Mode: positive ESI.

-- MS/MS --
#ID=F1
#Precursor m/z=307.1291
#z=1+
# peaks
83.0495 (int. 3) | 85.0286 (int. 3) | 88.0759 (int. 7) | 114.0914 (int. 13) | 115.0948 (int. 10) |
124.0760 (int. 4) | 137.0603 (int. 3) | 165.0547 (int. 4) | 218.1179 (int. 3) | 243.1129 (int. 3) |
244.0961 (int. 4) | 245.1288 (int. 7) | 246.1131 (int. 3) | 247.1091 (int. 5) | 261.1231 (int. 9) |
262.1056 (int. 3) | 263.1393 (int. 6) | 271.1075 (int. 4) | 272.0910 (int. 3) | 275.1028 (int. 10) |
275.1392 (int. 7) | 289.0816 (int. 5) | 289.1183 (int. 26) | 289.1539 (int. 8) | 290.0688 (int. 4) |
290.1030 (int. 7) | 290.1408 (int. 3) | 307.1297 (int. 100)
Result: Ion formula C15H19N2O5+; adduct and structure open. Retention time: 2.5 min.
Peaks:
307.1297 C15H19N2O5+ precursor
290.1030 C15H16NO5+ loss of NH3
289.1183 C15H17N2O4+ loss of H2O
275.1028 C14H15N2O4+ loss of CH4O
271.1075 C15H15N2O3+ loss of 2 H2O
263.1393 C14H19N2O3+ loss of CO2
261.1231 C14H17N2O3+ loss of CH2O2
246.1131 C14H16NO3+ loss of CH3NO2
245.1288 C14H17N2O2+ loss of CH2O3
243.1129 C14H15N2O2+ loss of CH2O2 + H2O
218.1179 C13H16NO2+ loss of C2H3NO3
165.0547 C9H9O3+ loss of C6H10N2O2
137.0603 C8H9O2+ loss of C7H10N2O3
124.0760 C7H10NO+ loss of C8H9NO4
114.0914 C6H12NO+ loss of C9H7NO4
88.0759 C4H10NO+
85.0286 C4H5O2+
83.0495 C5H7O+

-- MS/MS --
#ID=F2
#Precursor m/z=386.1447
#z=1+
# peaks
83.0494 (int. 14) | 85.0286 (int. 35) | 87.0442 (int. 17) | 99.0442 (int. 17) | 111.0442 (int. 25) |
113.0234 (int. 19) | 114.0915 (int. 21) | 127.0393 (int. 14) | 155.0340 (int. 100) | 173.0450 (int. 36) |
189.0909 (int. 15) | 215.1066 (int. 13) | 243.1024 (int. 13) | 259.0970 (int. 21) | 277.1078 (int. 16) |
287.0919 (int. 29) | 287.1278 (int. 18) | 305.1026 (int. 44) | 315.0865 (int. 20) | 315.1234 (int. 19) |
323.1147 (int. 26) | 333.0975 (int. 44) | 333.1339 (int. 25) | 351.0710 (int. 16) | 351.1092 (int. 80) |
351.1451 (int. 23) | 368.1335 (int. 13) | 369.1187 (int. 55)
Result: Ion formula C17H24NO9+; adduct and structure open. Retention time: 2.5 min.
Peaks:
369.1187 C17H21O9+ loss of NH3
368.1335 C17H22NO8+ loss of H2O
333.0975 C17H17O7+ loss of 2 H2O + NH3
315.0865 C17H15O6+ loss of H9NO3
305.1026 C16H17O6+ loss of CH7NO3
287.0919 C16H15O5+ loss of CH9NO4
277.1078 C15H17O5+ loss of C2H7NO4
259.0970 C15H15O4+ loss of C2H9NO5
243.1024 C15H15O3+ loss of C2H9NO6
215.1066 C14H15O2+ loss of C3H9NO7
189.0909 C12H13O2+ loss of C5H11NO7
173.0450 C7H9O5+
155.0340 C7H7O4+
127.0393 C6H7O3+
113.0234 C5H5O3+
111.0442 C6H7O2+
99.0442 C5H7O2+
87.0442 C4H7O2+
85.0286 C4H5O2+
83.0494 C5H7O+

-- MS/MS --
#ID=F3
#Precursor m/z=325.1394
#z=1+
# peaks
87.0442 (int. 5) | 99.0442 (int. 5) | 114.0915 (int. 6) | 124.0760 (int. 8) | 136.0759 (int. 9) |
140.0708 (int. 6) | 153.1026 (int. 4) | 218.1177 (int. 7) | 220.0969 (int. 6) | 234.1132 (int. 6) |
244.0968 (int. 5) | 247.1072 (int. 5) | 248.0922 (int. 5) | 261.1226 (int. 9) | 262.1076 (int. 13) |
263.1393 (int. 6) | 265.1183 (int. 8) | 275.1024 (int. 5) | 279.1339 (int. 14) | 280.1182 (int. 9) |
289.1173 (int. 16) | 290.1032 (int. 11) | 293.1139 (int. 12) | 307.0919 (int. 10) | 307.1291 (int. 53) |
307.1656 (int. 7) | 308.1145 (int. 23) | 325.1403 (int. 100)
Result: Ion formula C15H21N2O6+; adduct and structure open. Retention time: 2.5 min.
Peaks:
325.1403 C15H21N2O6+ precursor
307.1291 C15H19N2O5+ loss of H2O
293.1139 C14H17N2O5+ loss of CH4O
290.1032 C15H16NO5+ loss of H2O + NH3
280.1182 C14H18NO5+ loss of CH3NO
279.1339 C14H19N2O4+ loss of CH2O2
275.1024 C14H15N2O4+ loss of CH6O2
265.1183 C13H17N2O4+ loss of C2H4O2
263.1393 C14H19N2O3+ loss of CH2O3
262.1076 C14H16NO4+ loss of CH5NO2
248.0922 C13H14NO4+ loss of C2H7NO2
247.1072 C13H15N2O3+ loss of C2H6O3
244.0968 C14H14NO3+ loss of CH7NO3
234.1132 C13H16NO3+ loss of C2H5NO3
220.0969 C12H14NO3+ loss of C3H7NO3
218.1177 C13H16NO2+ loss of C2H5NO4
153.1026 C8H13N2O+ loss of C7H8O5
140.0708 C7H10NO2+ loss of C8H11NO4
136.0759 C8H10NO+ loss of C7H11NO5
124.0760 C7H10NO+
114.0915 C6H12NO+
99.0442 C5H7O2+
87.0442 C4H7O2+

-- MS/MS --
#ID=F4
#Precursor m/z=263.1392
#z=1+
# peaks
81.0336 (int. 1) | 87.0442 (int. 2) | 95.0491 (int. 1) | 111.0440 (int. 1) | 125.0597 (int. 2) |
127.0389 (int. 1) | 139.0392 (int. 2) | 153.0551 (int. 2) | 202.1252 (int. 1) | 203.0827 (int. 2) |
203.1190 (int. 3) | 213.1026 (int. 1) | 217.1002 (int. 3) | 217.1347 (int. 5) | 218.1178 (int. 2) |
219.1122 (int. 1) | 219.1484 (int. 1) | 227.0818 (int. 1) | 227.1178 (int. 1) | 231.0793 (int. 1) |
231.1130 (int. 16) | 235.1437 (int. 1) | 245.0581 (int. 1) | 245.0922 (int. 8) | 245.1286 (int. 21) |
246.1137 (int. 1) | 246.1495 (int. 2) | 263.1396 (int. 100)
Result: Ion formula C14H19N2O3+; adduct and structure open. Retention time: 2.5 min.
Peaks:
263.1396 C14H19N2O3+ precursor
246.1137 C14H16NO3+ loss of NH3
245.1286 C14H17N2O2+ loss of H2O
235.1437 C13H19N2O2+ loss of CO
231.1130 C13H15N2O2+ loss of CH4O
227.1178 C14H15N2O+ loss of 2 H2O
219.1122 C12H15N2O2+ loss of C2H4O
218.1178 C13H16NO2+ loss of CH3NO
217.1347 C13H17N2O+ loss of CH2O2
213.1026 C13H13N2O+ loss of CH6O2
203.1190 C12H15N2O+ loss of C2H4O2
203.0827 C11H11N2O2+ loss of C3H8O
153.0551 C8H9O3+ loss of C6H10N2
139.0392 C7H7O3+ loss of C7H12N2
127.0389 C6H7O3+ loss of C8H12N2
125.0597 C7H9O2+ loss of C7H10N2O
111.0440 C6H7O2+ loss of C8H12N2O
95.0491 C6H7O+ loss of C8H12N2O2
87.0442 C4H7O2+ loss of C10H12N2O
81.0336 C5H5O+ loss of C9H14N2O2

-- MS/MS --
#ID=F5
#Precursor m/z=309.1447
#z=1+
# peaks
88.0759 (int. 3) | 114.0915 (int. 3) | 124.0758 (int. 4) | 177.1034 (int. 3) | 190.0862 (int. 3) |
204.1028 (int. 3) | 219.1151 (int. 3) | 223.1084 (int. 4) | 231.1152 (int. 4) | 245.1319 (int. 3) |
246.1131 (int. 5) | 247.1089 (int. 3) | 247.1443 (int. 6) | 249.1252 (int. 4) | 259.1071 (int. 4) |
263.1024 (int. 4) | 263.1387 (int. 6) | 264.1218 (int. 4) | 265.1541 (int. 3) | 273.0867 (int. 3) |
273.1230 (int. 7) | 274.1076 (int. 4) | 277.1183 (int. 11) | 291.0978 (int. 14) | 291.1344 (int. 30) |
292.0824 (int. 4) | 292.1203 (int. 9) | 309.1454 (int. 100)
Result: Ion formula C15H21N2O5+; adduct and structure open. Retention time: 2.5 min.
Peaks:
309.1454 C15H21N2O5+ precursor
291.1344 C15H19N2O4+ loss of H2O
277.1183 C14H17N2O4+ loss of CH4O
274.1076 C15H16NO4+ loss of H2O + NH3
273.1230 C15H17N2O3+ loss of 2 H2O
265.1541 C14H21N2O3+ loss of CO2
263.1387 C14H19N2O3+ loss of CH2O2
263.1024 C13H15N2O4+ loss of C2H6O
259.1071 C14H15N2O3+ loss of CH6O2
247.1443 C14H19N2O2+ loss of CH2O3
247.1089 C13H15N2O3+ loss of C2H6O2
246.1131 C14H16NO3+ loss of CH5NO2
223.1084 C11H15N2O3+ loss of C4H6O2
204.1028 C12H14NO2+ loss of C3H7NO3
190.0862 C11H12NO2+ loss of C4H9NO3
177.1034 C10H13N2O+ loss of C5H8O4
124.0758 C7H10NO+ loss of C8H11NO4
114.0915 C6H12NO+ loss of C9H9NO4
88.0759 C4H10NO+

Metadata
Source given for the study: Ocean Environmental Samples
Mass spectrometer: Q Exactive
Study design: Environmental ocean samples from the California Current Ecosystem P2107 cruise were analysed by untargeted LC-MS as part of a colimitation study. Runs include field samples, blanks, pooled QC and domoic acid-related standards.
Method: Q Exactive
Dataset: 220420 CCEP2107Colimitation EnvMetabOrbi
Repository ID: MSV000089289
